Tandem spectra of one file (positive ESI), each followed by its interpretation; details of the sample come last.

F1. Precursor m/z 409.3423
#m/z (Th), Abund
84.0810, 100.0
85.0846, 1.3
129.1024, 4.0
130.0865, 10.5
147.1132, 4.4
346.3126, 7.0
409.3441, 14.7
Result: Likely formula C24H44N2O3 ([M+H]+, ion C24H45N2O3+). Likely class: Carboxylic acids and derivatives. Confidence 0.99. Observed at 5.9 min.
Peaks: 84.0810 C5H10N+ | 130.0865 C6H12NO2+ | 147.1132 C6H15N2O2+ | 409.3441 C24H45N2O3+ (precursor)

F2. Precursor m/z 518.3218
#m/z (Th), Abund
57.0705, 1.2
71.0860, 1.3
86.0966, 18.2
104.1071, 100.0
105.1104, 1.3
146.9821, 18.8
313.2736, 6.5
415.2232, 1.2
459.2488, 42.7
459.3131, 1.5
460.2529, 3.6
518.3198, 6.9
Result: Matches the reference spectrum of LPC 16:0: C24H50NO7P, ion [M+Na]+. Class: lysophosphatidylcholine. Observed at 6.3 min.
Peaks: 57.0705 C4H9+ | 71.0860 C5H11+ | 86.0966 C5H12N+ | 104.1071 C5H14NO+ | 146.9821 C2H5NaO4P+ | 313.2736 C19H37O3+ | 415.2232 C19H37NaO6P+ loss of C5H13NO | 459.2488 C21H41NaO7P+ loss of C3H9N | 518.3198 C24H50NNaO7P+ (precursor)

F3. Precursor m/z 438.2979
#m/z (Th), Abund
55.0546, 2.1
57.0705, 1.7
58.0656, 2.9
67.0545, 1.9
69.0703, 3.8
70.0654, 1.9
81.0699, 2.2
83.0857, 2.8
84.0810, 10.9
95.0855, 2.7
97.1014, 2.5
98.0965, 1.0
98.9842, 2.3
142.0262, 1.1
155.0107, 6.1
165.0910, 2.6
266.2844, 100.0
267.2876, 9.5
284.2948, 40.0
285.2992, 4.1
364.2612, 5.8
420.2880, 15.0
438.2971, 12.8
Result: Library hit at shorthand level: LPE O-16:1 | C21H44NO6P | [M+H]+. Observed at 6.3 min.
Peaks: 81.0699 C6H9+ | 83.0857 C6H11+ | 84.0810 C5H10N+ | 95.0855 C7H11+ | 97.1014 C7H13+ | 98.0965 C6H12N+ | 98.9842 H4O4P+ | 142.0262 C2H9NO4P+ | 155.0107 C3H8O5P+ | 266.2844 C18H36N+ loss of C3H9O6P | 284.2948 C18H38NO+ loss of C3H7O5P | 364.2612 C18H39NO4P+ loss of C3H6O2 | 420.2880 C21H43NO5P+ loss of H2O | 438.2971 C21H45NO6P+ (precursor)

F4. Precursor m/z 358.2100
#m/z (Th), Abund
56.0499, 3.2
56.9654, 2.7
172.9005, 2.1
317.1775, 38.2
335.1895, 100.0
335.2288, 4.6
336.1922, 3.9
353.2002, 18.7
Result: Unknown. Observed at 6.3 min.

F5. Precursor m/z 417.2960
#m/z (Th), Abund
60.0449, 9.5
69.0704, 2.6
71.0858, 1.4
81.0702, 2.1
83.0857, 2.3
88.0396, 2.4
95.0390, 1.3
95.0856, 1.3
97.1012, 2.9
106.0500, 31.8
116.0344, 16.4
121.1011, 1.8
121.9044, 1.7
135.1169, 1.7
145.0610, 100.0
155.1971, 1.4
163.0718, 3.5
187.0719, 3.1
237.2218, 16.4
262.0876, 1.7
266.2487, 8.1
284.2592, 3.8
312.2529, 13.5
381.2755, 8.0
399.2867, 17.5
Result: Likely formula C21H40N2O6 ([M+H]+, ion C21H41N2O6+). Likely class: Carboxylic acids and derivatives. Confidence 0.98. Observed at 6.0 min.
Peaks: 60.0449 C2H6NO+ | 106.0500 C3H8NO3+ | 116.0344 C4H6NO3+ | 145.0610 C5H9N2O3+ | 237.2218 C16H29O+ loss of C5H12N2O5 | 266.2487 C17H32NO+ loss of C4H9NO5 | 312.2529 C18H34NO3+ loss of C3H7NO3 | 381.2755 C21H37N2O4+ loss of 2 H2O | 399.2867 C21H39N2O5+ loss of H2O
Structure candidates for C21H40N2O6 [M+H]+, most likely first: 0.15 CCCCCCCCCCCCCC(O)CC(=O)NCC(=O)NC(CO)C(=O)O (in silico) | 0.06 CC(C)CCCCCCCCCCC(O)CC(=O)NCC(=O)NC(CO)C(=O)O (in silico) | 0.79 other

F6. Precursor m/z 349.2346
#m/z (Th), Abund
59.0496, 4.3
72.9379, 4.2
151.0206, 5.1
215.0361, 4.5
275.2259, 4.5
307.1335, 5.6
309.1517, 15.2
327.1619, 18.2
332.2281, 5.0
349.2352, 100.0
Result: No confident match or formula. Observed at 6.4 min.

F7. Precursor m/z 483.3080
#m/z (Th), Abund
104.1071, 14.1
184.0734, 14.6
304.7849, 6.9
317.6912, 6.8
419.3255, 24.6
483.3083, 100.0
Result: Unassigned. Observed at 6.3 min.

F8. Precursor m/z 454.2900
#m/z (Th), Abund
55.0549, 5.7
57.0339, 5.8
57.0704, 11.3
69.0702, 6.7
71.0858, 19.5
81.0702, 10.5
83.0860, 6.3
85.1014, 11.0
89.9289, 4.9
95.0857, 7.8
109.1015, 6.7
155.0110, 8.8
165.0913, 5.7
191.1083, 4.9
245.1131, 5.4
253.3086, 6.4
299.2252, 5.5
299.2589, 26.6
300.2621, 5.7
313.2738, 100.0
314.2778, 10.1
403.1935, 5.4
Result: Ion formula C21H45NO7P+; adduct and structure open. Likely class: Glycerophospholipids. Confidence 1.00. Observed at 6.1 min.
Peaks: 55.0549 C4H7+ | 57.0339 C3H5O+ | 57.0704 C4H9+ | 69.0702 C5H9+ | 71.0858 C5H11+ | 81.0702 C6H9+ | 83.0860 C6H11+ | 85.1014 C6H13+ | 95.0857 C7H11+ | 109.1015 C8H13+ | 155.0110 C3H8O5P+ | 165.0913 C10H13O2+ | 299.2589 C18H35O3+ loss of C3H10NO4P | 313.2738 C19H37O3+ loss of C2H8NO4P

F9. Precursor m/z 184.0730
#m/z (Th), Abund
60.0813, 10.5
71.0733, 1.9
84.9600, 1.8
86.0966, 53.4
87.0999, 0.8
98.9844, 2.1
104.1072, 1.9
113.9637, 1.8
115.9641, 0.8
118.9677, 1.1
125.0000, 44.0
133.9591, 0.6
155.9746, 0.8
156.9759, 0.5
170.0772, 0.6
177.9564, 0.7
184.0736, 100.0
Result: Ion formula C5H15NO4P+; adduct and structure open. Confidence 1.00. Observed at 5.9 min.
Peaks: 60.0813 C3H10N+ loss of C2H5O4P | 86.0966 C5H12N+ loss of H3PO4 | 125.0000 C2H6O4P+ loss of C3H9N | 184.0736 C5H15NO4P+ (precursor)

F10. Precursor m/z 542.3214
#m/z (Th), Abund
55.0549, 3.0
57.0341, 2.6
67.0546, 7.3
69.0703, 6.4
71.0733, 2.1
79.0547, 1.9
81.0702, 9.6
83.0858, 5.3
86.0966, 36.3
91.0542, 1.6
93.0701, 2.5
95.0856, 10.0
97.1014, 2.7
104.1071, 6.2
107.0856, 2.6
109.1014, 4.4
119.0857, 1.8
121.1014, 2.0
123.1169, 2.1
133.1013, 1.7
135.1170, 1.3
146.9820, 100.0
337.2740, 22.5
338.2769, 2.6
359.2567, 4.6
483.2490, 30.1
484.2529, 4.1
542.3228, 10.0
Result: Likely formula C26H50NO7P ([M+Na]+, ion C26H50NNaO7P+). Confidence 0.97. Observed at 5.9 min.
Peaks: 67.0546 C5H7+ | 69.0703 C5H9+ | 81.0702 C6H9+ | 83.0858 C6H11+ | 86.0966 C5H12N+ | 95.0856 C7H11+ | 104.1071 C5H14NO+ | 109.1014 C8H13+ | 146.9820 C2H5NaO4P+ | 337.2740 C21H37O3+ | 359.2567 C21H36NaO3+ loss of C5H14NO4P | 483.2490 C23H41NaO7P+ loss of C3H9N | 542.3228 C26H50NNaO7P+ (precursor)

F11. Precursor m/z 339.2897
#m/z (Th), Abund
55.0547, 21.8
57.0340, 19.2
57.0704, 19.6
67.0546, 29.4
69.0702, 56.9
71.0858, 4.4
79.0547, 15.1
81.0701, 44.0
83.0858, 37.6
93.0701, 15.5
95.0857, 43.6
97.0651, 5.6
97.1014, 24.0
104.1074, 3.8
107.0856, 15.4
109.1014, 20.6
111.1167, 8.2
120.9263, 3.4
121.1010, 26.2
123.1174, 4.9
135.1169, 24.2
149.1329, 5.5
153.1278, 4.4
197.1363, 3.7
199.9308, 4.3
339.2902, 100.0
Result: Ion formula C21H39O3+; adduct and structure open. Likely class: Glycerolipids. Confidence 1.00. Observed at 6.2 min.
Peaks: 55.0547 C4H7+ | 57.0340 C3H5O+ | 57.0704 C4H9+ | 67.0546 C5H7+ | 69.0702 C5H9+ | 71.0858 C5H11+ | 79.0547 C6H7+ | 81.0701 C6H9+ | 83.0858 C6H11+ | 93.0701 C7H9+ | 95.0857 C7H11+ | 97.0651 C6H9O+ | 97.1014 C7H13+ | 107.0856 C8H11+ | 109.1014 C8H13+ | 111.1167 C8H15+ | 121.1010 C9H13+ | 123.1174 C9H15+ | 135.1169 C10H15+ | 149.1329 C11H17+ loss of C10H22O3 | 153.1278 C10H17O+ loss of C11H22O2 | 339.2902 C21H39O3+ (precursor)

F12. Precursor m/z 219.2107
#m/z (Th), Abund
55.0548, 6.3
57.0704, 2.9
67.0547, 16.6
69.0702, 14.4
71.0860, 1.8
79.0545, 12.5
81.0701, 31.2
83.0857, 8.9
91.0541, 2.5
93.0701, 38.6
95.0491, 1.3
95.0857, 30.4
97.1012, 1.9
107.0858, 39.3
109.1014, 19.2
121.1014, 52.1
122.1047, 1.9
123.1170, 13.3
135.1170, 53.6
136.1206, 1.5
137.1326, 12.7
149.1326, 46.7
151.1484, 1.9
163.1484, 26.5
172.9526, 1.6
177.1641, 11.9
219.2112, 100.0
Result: Ion formula C16H27+; adduct and structure open. Confidence 1.00. Observed at 6.4 min.
Peaks: 55.0548 C4H7+ loss of C12H20 | 57.0704 C4H9+ loss of C12H18 | 67.0547 C5H7+ loss of C11H20 | 69.0702 C5H9+ loss of C11H18 | 79.0545 C6H7+ loss of C10H20 | 81.0701 C6H9+ loss of C10H18 | 83.0857 C6H11+ loss of C10H16 | 91.0541 C7H7+ loss of C9H20 | 93.0701 C7H9+ loss of C9H18 | 95.0857 C7H11+ loss of C9H16 | 107.0858 C8H11+ loss of C8H16 | 109.1014 C8H13+ loss of C8H14 | 121.1014 C9H13+ loss of C7H14 | 123.1170 C9H15+ loss of C7H12 | 135.1170 C10H15+ loss of C6H12 | 137.1326 C10H17+ loss of C6H10 | 149.1326 C11H17+ loss of C5H10 | 163.1484 C12H19+ loss of C4H8 | 177.1641 C13H21+ loss of C3H6 | 219.2112 C16H27+ (precursor)

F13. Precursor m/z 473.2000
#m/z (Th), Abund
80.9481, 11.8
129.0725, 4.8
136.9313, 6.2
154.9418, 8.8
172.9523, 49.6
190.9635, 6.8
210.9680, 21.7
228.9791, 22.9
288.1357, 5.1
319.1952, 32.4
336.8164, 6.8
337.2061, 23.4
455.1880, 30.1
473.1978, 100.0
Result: Not annotated. Observed at 6.0 min.

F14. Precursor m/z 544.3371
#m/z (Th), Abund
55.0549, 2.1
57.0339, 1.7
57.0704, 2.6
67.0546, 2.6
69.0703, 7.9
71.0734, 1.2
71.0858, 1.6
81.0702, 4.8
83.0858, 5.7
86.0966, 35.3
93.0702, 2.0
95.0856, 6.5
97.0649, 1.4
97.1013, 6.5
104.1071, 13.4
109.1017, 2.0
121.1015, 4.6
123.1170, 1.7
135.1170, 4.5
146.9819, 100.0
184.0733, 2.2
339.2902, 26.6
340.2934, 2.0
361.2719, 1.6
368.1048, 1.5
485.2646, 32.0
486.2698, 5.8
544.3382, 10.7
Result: [M+Na]+ of LPC 18:1, C26H52NO7P. Confidence 0.91. Observed at 6.3 min.
Peaks: 69.0703 C5H9+ | 81.0702 C6H9+ | 83.0858 C6H11+ | 86.0966 C5H12N+ | 95.0856 C7H11+ | 97.1013 C7H13+ | 104.1071 C5H14NO+ | 121.1015 C9H13+ | 135.1170 C10H15+ | 146.9819 C2H5NaO4P+ | 339.2902 C21H39O3+ | 485.2646 C23H43NaO7P+ loss of C3H9N | 544.3382 C26H52NNaO7P+ (precursor)

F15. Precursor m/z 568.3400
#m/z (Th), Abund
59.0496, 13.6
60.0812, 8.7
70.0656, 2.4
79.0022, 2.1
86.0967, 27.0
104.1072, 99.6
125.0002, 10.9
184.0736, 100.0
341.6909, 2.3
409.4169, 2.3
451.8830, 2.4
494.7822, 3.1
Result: lysophosphatidylcholine; LPC 22:6; C30H50NO7P; [M+H]+. Observed at 6.0 min.
Peaks: 59.0496 C3H7O+ | 60.0812 C3H10N+ | 86.0967 C5H12N+ | 104.1072 C5H14NO+ | 125.0002 C2H6O4P+ | 184.0736 C5H15NO4P+

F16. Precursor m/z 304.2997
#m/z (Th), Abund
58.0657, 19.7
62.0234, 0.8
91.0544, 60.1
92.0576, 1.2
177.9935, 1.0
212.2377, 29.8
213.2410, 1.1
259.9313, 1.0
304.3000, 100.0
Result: [M]+ of C21H38N: Benzododecinium, CCCCCCCCCCCC[N+](C)(C)Cc1ccccc1, or an isomer much like it. Confidence 0.97. Observed at 6.0 min.
Peaks: 58.0657 C3H8N+ | 91.0544 C7H7+ | 212.2377 C14H30N+ loss of C7H8 | 304.3000 C21H38N+ (precursor)
Structure candidates for C21H38N [M]+, most likely first: 0.97 Benzododecinium, CCCCCCCCCCCC[N+](C)(C)Cc1ccccc1 | 0.03 other

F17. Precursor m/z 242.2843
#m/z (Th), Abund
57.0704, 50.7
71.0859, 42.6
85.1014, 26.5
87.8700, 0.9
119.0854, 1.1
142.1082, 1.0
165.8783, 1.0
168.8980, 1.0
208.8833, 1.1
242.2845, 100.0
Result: Ion formula C16H36N+; adduct and structure open. Likely class: Organonitrogen compounds. Confidence 1.00. Observed at 6.3 min.
Peaks: 57.0704 C4H9+ loss of C12H27N | 71.0859 C5H11+ loss of C11H25N | 85.1014 C6H13+ loss of C10H23N | 242.2845 C16H36N+ (precursor)

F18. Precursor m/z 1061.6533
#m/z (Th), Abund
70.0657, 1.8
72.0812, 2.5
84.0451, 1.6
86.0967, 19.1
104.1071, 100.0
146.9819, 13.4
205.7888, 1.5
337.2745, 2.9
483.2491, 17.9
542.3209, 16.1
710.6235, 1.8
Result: Ion formula C52H100N2NaO14P2+; adduct and structure open. Likely class: Glycerophospholipids. Confidence 0.91. Observed at 6.0 min.
Peaks: 86.0967 C5H12N+ | 104.1071 C5H14NO+ | 146.9819 C2H5NaO4P+

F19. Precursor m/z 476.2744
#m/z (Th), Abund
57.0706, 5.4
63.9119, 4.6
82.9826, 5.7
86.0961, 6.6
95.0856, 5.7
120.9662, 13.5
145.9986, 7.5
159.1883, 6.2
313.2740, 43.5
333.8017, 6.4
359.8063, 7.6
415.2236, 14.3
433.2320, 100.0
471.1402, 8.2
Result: [M+Na]+ of C21H44NO7P. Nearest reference: LPE 16:0; the fit is partial. Class: lysophosphatidylethanolamine. Observed at 6.2 min.
Peaks: 95.0856 C7H11+ | 145.9986 C2H6NNaO3P+ | 313.2740 C19H37O3+ loss of C2H7NNaO4P | 415.2236 C19H37NaO6P+ loss of C2H7NO | 433.2320 C19H39NaO7P+ loss of C2H5N

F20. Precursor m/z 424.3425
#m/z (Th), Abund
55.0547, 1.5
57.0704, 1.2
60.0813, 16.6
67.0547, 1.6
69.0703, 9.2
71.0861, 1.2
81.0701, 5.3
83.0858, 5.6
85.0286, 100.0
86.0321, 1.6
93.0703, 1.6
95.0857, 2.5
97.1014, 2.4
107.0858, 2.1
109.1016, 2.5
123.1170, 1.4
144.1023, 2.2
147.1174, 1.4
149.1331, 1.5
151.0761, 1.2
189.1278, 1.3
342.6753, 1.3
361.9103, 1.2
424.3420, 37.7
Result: Ion formula C25H46NO4+; adduct and structure open. Likely class: Fatty Acyls. Confidence 1.00. Observed at 6.3 min.
Peaks: 60.0813 C3H10N+ | 69.0703 C5H9+ | 81.0701 C6H9+ | 83.0858 C6H11+ | 85.0286 C4H5O2+ | 424.3420 C25H46NO4+ (precursor)

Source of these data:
Source: Mus musculus
Instrument: Q Exactive
Extract: methanol-water (1:1)
Method: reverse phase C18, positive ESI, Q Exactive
Project: ABX 3D Mouse Plates 1-16
